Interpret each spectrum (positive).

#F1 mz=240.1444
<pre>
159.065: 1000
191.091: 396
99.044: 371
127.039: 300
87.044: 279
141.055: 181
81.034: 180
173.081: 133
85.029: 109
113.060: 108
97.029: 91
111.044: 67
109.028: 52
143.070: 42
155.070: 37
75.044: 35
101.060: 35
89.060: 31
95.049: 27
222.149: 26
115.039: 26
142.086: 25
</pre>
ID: Ion formula C9H22NO6+; adduct and structure open. Confidence 1.00. Retention 121 s.
Peak formulas, by exact mass: 81.034 = C5H5O+ | 85.029 = C4H5O2+ | 87.044 = C4H7O2+ | 97.029 = C5H5O2+ | 99.044 = C5H7O2+ | 109.028 = C6H5O2+ | 111.044 = C6H7O2+ | 113.060 = C6H9O2+ | 127.039 = C6H7O3+ | 141.055 = C7H9O3+ | 143.070 = C7H11O3+ | 159.065 = C7H11O4+ | 173.081 = C8H13O4+ | 191.091 = C8H15O5+

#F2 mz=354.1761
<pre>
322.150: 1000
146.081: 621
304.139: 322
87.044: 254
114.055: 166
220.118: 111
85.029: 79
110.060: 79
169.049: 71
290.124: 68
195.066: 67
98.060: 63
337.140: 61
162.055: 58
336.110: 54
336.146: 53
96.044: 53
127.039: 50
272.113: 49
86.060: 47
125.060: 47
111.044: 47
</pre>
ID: Likely formula C14H27NO9 ([M+H]+, ion C14H28NO9+). Confidence 0.98. Retention 122 s.
Peak formulas, by exact mass: 85.029 = C4H5O2+ | 86.060 = C4H8NO+ | 87.044 = C4H7O2+ | 96.044 = C5H6NO+ | 98.060 = C5H8NO+ | 110.060 = C6H8NO+ | 111.044 = C6H7O2+ | 114.055 = C5H8NO2+ | 125.060 = C7H9O2+ | 127.039 = C6H7O3+ | 146.081 = C6H12NO3+ | 162.055 = C9H8NO2+ | 169.049 = C8H9O4+ | 220.118 = C9H18NO5+ | 272.113 = C12H18NO6+ | 290.124 = C12H20NO7+ | 304.139 = C13H22NO7+ | 322.150 = C13H24NO8+

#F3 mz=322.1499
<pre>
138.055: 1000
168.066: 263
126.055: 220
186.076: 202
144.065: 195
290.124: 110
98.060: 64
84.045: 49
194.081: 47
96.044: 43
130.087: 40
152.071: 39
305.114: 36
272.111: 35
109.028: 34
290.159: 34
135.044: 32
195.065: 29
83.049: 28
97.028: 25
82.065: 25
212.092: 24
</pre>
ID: Ion formula C13H24NO8+; adduct and structure open. Likely class: Organooxygen compounds. Confidence 1.00. Possibly an in-source product of F2. Retention 122 s.
Peak formulas, by exact mass: 84.045 = C4H6NO+ | 96.044 = C5H6NO+ | 98.060 = C5H8NO+ | 126.055 = C6H8NO2+ | 138.055 = C7H8NO2+ | 144.065 = C6H10NO3+ | 168.066 = C8H10NO3+ | 186.076 = C8H12NO4+ | 194.081 = C10H12NO3+ | 290.124 = C12H20NO7+

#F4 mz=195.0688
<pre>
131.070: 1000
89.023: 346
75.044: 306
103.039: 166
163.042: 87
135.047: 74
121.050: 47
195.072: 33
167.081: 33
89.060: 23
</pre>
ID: Likely formula C7H14O4S ([M+H]+, ion C7H15O4S+). Confidence 0.83. Retention 124 s.
Peak formulas, by exact mass: 75.044 = C3H7O2+ | 89.023 = C3H5O3+ | 103.039 = C4H7O3+ | 121.050 = C4H9O4+ | 131.070 = C6H11O3+ | 135.047 = C5H11O2S+ | 163.042 = C6H11O3S+

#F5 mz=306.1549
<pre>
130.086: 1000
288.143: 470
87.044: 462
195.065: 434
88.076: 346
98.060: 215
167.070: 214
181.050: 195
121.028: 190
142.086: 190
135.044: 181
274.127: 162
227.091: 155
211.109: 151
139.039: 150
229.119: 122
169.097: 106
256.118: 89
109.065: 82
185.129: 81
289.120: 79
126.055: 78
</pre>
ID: Ion formula C13H24NO7+; adduct and structure open. Confidence 0.99. Retention 132 s.
Peak formulas, by exact mass: 87.044 = C4H7O2+ | 88.076 = C4H10NO+ | 98.060 = C5H8NO+ | 109.065 = C7H9O+ | 121.028 = C7H5O2+ | 126.055 = C6H8NO2+ | 130.086 = C6H12NO2+ | 135.044 = C8H7O2+ | 139.039 = C7H7O3+ | 142.086 = C7H12NO2+ | 167.070 = C9H11O3+ | 195.065 = C10H11O4+ | 227.091 = C11H15O5+ | 256.118 = C12H18NO5+ | 288.143 = C13H22NO6+

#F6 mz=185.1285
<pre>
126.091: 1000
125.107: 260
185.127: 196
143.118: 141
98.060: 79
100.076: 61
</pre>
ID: Ion formula C9H17N2O2+; adduct and structure open. Confidence 1.00. Retention 133 s.
Peak formulas, by exact mass: 98.060 = C5H8NO+ | 100.076 = C5H10NO+ | 125.107 = C7H13N2+ | 126.091 = C7H12NO+ | 143.118 = C7H15N2O+ | 185.127 = precursor

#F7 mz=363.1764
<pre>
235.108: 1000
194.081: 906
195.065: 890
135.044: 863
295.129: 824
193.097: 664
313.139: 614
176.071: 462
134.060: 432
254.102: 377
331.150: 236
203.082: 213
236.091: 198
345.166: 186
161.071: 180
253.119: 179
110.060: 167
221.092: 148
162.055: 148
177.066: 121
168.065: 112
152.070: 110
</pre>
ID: Likely formula C15H26N2O8 ([M+H]+, ion C15H27N2O8+). Likely class: Organooxygen compounds. Confidence 0.97. Retention 135 s.
Structure candidates for C15H26N2O8 [M+H]+, most likely first: COC(=O)C1(OC)CC(O)C(NC(C)=O)C(C(NC(C)=O)C(C)O)O1 (in silico), p=0.14 | not listed, p=0.86
Peak formulas, by exact mass: 110.060 = C6H8NO+ | 134.060 = C8H8NO+ | 135.044 = C8H7O2+ | 152.070 = C8H10NO2+ | 161.071 = C9H9N2O+ | 162.055 = C9H8NO2+ | 168.065 = C8H10NO3+ | 176.071 = C10H10NO2+ | 177.066 = C9H9N2O2+ | 193.097 = C10H13N2O2+ | 194.081 = C10H12NO3+ | 195.065 = C10H11O4+ | 235.108 = C12H15N2O3+ | 236.091 = C12H14NO4+ | 253.119 = C12H17N2O4+ | 254.102 = C12H16NO5+ | 295.129 = C14H19N2O5+ | 313.139 = C14H21N2O6+ | 331.150 = C14H23N2O7+ | 345.166 = C15H25N2O7+

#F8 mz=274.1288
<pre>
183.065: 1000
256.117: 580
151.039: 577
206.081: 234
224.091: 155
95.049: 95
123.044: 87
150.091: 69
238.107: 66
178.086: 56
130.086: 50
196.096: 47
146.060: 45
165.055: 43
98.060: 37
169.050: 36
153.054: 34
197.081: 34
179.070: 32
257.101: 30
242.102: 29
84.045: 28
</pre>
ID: Ion formula C12H20NO6+; adduct and structure open. Confidence 1.00. Retention 137 s.
Peak formulas, by exact mass: 95.049 = C6H7O+ | 123.044 = C7H7O2+ | 130.086 = C6H12NO2+ | 146.060 = C9H8NO+ | 150.091 = C9H12NO+ | 165.055 = C9H9O3+ | 178.086 = C10H12NO2+ | 183.065 = C9H11O4+ | 196.096 = C10H14NO3+ | 206.081 = C11H12NO3+ | 224.091 = C11H14NO4+ | 238.107 = C12H16NO4+

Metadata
Source given for the study: environmental samples
MS platform: Q Exactive
Preparation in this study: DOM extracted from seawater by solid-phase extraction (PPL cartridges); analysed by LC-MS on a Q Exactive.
Extract: solid-phase extraction (PPL)
Method: Q Exactive LC-MS
Setting: coral reef
Material: coral reef seawater dissolved organic matter
Dataset: DOM - Curacao Coral Reef
